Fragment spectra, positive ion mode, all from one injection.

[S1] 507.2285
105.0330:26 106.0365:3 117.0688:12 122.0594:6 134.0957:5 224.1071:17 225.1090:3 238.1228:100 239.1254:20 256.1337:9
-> Putatively Asperphenamate (C32H30N2O4, [M+H]+): O=C(NC(COC(=O)C(Cc1ccccc1)NC(=O)c1ccccc1)Cc1ccccc1)c1ccccc1 Isomers are not excluded. (Carboxylic acids and derivatives). Observed at 4.9 min.
Assigned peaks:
105.0330 C7H5O+ benzoyl
117.0688 C9H9+
122.0594 C7H8NO+ from *NC(=O)c1ccccc1
134.0957 C9H12N+
224.1071 C15H14NO+ from *C(Cc1ccccc1)NC(=O)c1ccccc1
238.1228 C16H16NO+ from *CC(Cc1ccccc1)NC(=O)c1ccccc1
256.1337 C16H18NO2+

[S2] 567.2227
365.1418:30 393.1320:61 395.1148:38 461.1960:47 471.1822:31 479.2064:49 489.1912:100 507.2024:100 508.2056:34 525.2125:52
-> Composition C31H35O10+; not identified further. Confidence 0.95. Observed at 4.4 min.
Assigned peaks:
365.1418 C15H25O10+
393.1320 C23H21O6+ (loss of C8H14O4)
461.1960 C28H29O6+ (loss of C3H6O4)
471.1822 C29H27O6+ (loss of C2H8O4)
479.2064 C28H31O7+ (loss of C3H4O3)
489.1912 C29H29O7+ (loss of C2H6O3)
507.2024 C29H31O8+ (loss of C2H4O2)
525.2125 C29H33O9+ (loss of C2H2O)

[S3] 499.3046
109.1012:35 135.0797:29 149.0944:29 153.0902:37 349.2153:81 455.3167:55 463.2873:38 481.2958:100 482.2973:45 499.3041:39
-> Composition C30H43O6+; not identified further. Confidence 0.98. Observed at 4.6 min.
Assigned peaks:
109.1012 C8H13+
135.0797 C9H11O+
149.0944 C10H13O+
153.0902 C9H13O2+
349.2153 C24H29O2+ (loss of C6H14O4)
455.3167 C29H43O4+ (loss of CO2)
481.2958 C30H41O5+ (loss of H2O)
499.3041 C30H43O6+ (precursor)

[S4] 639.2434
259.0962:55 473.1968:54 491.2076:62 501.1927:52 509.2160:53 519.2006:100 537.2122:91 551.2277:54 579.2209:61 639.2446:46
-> [M+H]+ of C34H38O12; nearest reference CC(=O)OC1(C)C(=O)C2=COC3(C=C2C(=C2C(=O)C(C)(OC(C)=O)C(=O)C4=COC5(CCCC(C)O5)CC42)C1=O)CCCC(C)O3, or a close isomer. Observed at 4.9 min.
Assigned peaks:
259.0962 C15H15O4+
509.2160 C29H33O8+ (loss of C5H6O4)
519.2006 C30H31O8+ (loss of C4H8O4)
537.2122 C30H33O9+ (loss of C4H6O3)
551.2277 C31H35O9+ (loss of C3H4O3)
579.2209 C32H35O10+ (loss of C2H4O2)
639.2446 C34H39O12+ (precursor)

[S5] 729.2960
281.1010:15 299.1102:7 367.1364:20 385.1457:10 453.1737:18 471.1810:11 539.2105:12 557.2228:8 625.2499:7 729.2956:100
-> Ion C32H50NaO17+, likely [M+Na]+ of C32H50O17; structure open. Likely class: Carboxylic acids and derivatives. Confidence 0.94. Observed at 4.4 min.
Assigned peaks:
281.1010 C14H17O6+
625.2499 C30H41O14+ (loss of C2H9NaO3)
729.2956 C32H50NaO17+ (precursor)
Ranked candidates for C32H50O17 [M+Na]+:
0.23 CC(O)CC(=O)OC(C)CC(=O)OC(C)CC(=O)OC(C)CC(=O)OC(C)CC(=O)OC(C)CC(=O)OC(C)CC(=O)OC(C)CC(=O)O (in silico)
0.77 something else

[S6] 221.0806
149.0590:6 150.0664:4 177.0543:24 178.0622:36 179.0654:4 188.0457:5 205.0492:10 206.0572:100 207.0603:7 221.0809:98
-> Tentative: Eugenitin (C12H12O4, [M+H]+), c1c(C)oc2cc(OC)c(C)c(O)c2c1=O, or a close isomer. Class: Organoheterocyclic compounds > Benzopyrans. Observed at 4.3 min.
Assigned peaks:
149.0590 C9H9O2+ (loss of C3H4O2)
177.0543 C10H9O3+ (loss of C2H4O)
205.0492 C11H9O4+ (loss of CH4)
221.0809 C12H13O4+ (precursor)

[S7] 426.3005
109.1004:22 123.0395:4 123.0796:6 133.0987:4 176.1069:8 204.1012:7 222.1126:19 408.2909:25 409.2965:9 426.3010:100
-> Best ion formula, uncertain: C27H40NO3+. Confidence 0.78. Observed at 4.6 min.
Assigned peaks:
109.1004 C8H13+
176.1069 C11H14NO+
204.1012 C12H14NO2+
222.1126 C12H16NO3+
408.2909 C27H38NO2+ (loss of H2O)
426.3010 C27H40NO3+ (precursor)

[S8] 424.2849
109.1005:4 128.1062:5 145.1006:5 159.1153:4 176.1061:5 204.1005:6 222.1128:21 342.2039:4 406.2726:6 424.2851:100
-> Composition C27H38NO3+; not identified further. Confidence 0.90. Observed at 4.5 min.
Assigned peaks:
109.1005 C8H13+
128.1062 C7H14NO+
145.1006 C11H13+
159.1153 C12H15+
176.1061 C11H14NO+
204.1005 C12H14NO2+
222.1128 C12H16NO3+
342.2039 C21H28NO3+ (loss of C6H10)
406.2726 C27H36NO2+ (loss of H2O)
424.2851 C27H38NO3+ (precursor)
Ranked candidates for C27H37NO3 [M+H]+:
0.20 CCCC=CCC1CC=CC=C(C)C=CC=CC(O)C(O)C=C(C)C=CC=CC(=O)N1
0.04 CC1=C2CC3C(CC2(C)CCC1)OC(=O)C3CN1CCC(O)(Cc2ccccc2)CC1
0.76 something else

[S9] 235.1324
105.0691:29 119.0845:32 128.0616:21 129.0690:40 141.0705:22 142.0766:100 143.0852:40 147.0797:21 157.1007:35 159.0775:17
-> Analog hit: Aerugidiol | CC1=CC(=O)C(=C(C)C)CC2C(C)(O)CCC12O | [M+H-H2O]+ | delta +1.9793 | +O -CH2. That gives C14H19O3+. Treat the relationship as a lead only. Observed at 4.6 min.
Assigned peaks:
105.0691 C8H9+ (loss of C6H10O3)
119.0845 C9H11+ (loss of C5H8O3)
129.0690 C10H9+ (loss of C4H10O3)
141.0705 C11H9+ (loss of C3H10O3)
143.0852 C11H11+ (loss of C3H8O3)
147.0797 C10H11O+ (loss of C4H8O2)
157.1007 C12H13+ (loss of C2H6O3)

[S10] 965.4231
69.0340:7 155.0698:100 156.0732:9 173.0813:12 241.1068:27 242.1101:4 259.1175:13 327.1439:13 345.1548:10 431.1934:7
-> Composition C44H69O23+; not identified further. Likely class: Carboxylic acids and derivatives. Another ion of the same compound would help confirm this. Confidence 0.95. Observed at 4.8 min.
Assigned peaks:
69.0340 C4H5O+
155.0698 C8H11O3+
173.0813 C8H13O4+
241.1068 C12H17O5+
259.1175 C12H19O6+
327.1439 C16H23O7+
345.1548 C16H25O8+

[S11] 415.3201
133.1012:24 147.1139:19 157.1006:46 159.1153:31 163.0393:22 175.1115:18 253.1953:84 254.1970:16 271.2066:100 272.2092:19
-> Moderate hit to diosgenin, CC1CCC2(OC1)OC1CC3C4CC=C5CC(O)CCC5(C)C4CCC3(C)C1C2C; C27H42O3 as [M+H]+. The formula is firmer than the structure. Compound class: Lipids and lipid-like molecules > Prenol lipids. Observed at 4.8 min.
Assigned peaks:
133.1012 C10H13+
157.1006 C12H13+
159.1153 C12H15+
175.1115 C12H15O+
253.1953 C19H25+ (loss of C8H18O3)
271.2066 C19H27O+ (loss of C8H16O2)

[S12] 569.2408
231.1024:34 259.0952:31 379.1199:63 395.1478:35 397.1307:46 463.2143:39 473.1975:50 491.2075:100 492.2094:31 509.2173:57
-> Composition C31H37O10+; not identified further. Confidence 0.96. Observed at 4.7 min.
Assigned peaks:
231.1024 C14H15O3+
259.0952 C15H15O4+
395.1478 C23H23O6+ (loss of C8H14O4)
473.1975 C29H29O6+ (loss of C2H8O4)
491.2075 C29H31O7+ (loss of C2H6O3)
509.2173 C29H33O8+ (loss of C2H4O2)

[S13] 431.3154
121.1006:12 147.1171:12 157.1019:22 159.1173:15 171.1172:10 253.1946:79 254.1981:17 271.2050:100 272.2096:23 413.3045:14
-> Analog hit: diosgenin | CC1CCC2(OC1)OC1CC3C4CC=C5CC(O)CCC5(C)C4CCC3(C)C1C2C | [M+H]+ | delta +15.9949 | +O. So [M+H]+ of C27H42O4. Suggests an extra oxygen (hydroxylated or oxidized form). Treat the relationship as a lead only. Observed at 4.1 min.
Assigned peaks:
121.1006 C9H13+
147.1171 C11H15+
157.1019 C12H13+
159.1173 C12H15+
171.1172 C13H15+
253.1946 C19H25+ (loss of C8H18O4)
271.2050 C19H27O+ (loss of C8H16O3)

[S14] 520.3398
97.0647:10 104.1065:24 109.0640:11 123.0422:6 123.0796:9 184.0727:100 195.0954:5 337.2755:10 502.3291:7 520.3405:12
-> Fragments are those of a lysophosphatidylcholine. Mass fits LPC 18:2, C26H50NO7P, as [M+H]+. Observed at 4.8 min.
Assigned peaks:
97.0647 C6H9O+
104.1065 C5H14NO+
109.0640 C7H9O+
184.0727 C5H15NO4P+
502.3291 C26H49NO6P+ (loss of H2O)
520.3405 C26H51NO7P+ (precursor)

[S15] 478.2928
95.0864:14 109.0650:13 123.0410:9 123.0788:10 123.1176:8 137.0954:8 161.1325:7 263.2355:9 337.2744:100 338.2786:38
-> Lipid: LPE 18:2 (C23H44NO7P, [M+H]+). Observed at 4.7 min.
Assigned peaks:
95.0864 C7H11+
109.0650 C7H9O+
123.1176 C9H15+
137.0954 C9H13O+
161.1325 C12H17+
263.2355 C18H31O+
337.2744 C21H37O3+ (loss of C2H8NO4P)

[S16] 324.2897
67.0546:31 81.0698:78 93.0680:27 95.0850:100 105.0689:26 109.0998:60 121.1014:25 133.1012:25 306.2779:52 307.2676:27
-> Composition C20H38NO2+; not identified further. Confidence 1.00. Observed at 5.5 min.
Assigned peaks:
67.0546 C5H7+
81.0698 C6H9+
95.0850 C7H11+
105.0689 C8H9+
109.0998 C8H13+
121.1014 C9H13+
133.1012 C10H13+ (loss of C10H25NO2)
306.2779 C20H36NO+ (loss of H2O)

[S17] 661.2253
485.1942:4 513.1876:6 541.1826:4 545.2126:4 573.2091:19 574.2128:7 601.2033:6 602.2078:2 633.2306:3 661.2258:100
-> Level 3: C34H38O12 | [M+Na]+ | CC(=O)OC1(C)C(=O)C2=COC3(C=C2C(=C2C(=O)C(C)(OC(C)=O)C(=O)C4=COC5(CCCC(C)O5)CC42)C1=O)CCCC(C)O3 or isomer. Observed at 5.0 min.
Assigned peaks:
633.2306 C33H38NaO11+ (loss of CO)
661.2258 C34H38NaO12+ (precursor)

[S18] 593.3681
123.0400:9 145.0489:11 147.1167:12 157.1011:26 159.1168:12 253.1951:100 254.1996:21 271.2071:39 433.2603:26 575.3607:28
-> Ion C33H53O9+, likely [M+H]+ of C33H52O9; structure open. Likely class: Steroids and steroid derivatives. Confidence 0.96. Observed at 4.1 min.
Assigned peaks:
145.0489 C6H9O4+
147.1167 C11H15+
157.1011 C12H13+
159.1168 C12H15+
253.1951 C19H25+
433.2603 C25H37O6+ (loss of C8H16O3)

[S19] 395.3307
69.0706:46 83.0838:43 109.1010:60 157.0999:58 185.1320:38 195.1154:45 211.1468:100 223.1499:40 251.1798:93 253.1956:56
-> Composition C28H43O+; not identified further. Likely class: Steroids and steroid derivatives. Confidence 1.00. Observed at 5.9 min.
Assigned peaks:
69.0706 C5H9+
109.1010 C8H13+
157.0999 C12H13+
185.1320 C14H17+
195.1154 C15H15+
211.1468 C16H19+ (loss of C12H24O)
251.1798 C19H23+ (loss of C9H20O)
253.1956 C19H25+ (loss of C9H18O)
Ranked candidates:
0.17 Cerevisterol, CC(C)C(C)C=CC(C)C1CCC2C3=CC(O)C4(O)CC(O)CCC4(C)C3CCC21C as [M+H-2H2O]+
0.14 ergosta-5,7,22,24(28)-tetraen-3beta-ol, C=C(C=CC(C)C1CCC2C3=CC=C4CC(O)CCC4(C)C3CCC21C)C(C)C as [M+H]+
0.06 2beta,3beta,12alpha-trihydroxyergosta-7,22-diene, CC(C)C(C)C=CC(C)C1CCC2C3=CCC4CC(O)C(O)CC4(C)C3CC(O)C21C as [M+H-2H2O]+
0.63 something else

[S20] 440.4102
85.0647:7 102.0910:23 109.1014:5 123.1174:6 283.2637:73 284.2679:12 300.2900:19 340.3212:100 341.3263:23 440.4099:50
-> Ion C27H54NO3+, likely [M+H]+ of C27H53NO3; structure open. Confidence 0.92. Observed at 5.2 min.
Assigned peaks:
85.0647 C5H9O+
102.0910 C5H12NO+
109.1014 C8H13+
123.1174 C9H15+
283.2637 C18H35O2+ (loss of C9H19NO)
300.2900 C18H38NO2+ (loss of C9H16O)
340.3212 C21H42NO2+ (loss of C6H12O)
440.4099 C27H54NO3+ (precursor)
Ranked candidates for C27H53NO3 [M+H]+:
0.20 CCCCCCCCCCCCCCCC(=O)OCCN1C(C)(C)CC(O)CC1(C)C (in silico)
0.80 something else

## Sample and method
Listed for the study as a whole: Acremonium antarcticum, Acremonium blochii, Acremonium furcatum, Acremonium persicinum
Acquired on: impact HD
Preparation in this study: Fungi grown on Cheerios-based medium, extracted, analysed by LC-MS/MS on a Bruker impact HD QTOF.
Medium: Cheerios-based medium
Method: LC-MS/MS, Bruker impact HD
Project: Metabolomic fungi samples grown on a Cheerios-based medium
Tags: Metabolomic, fungi, Microbes, Cheerios
MassIVE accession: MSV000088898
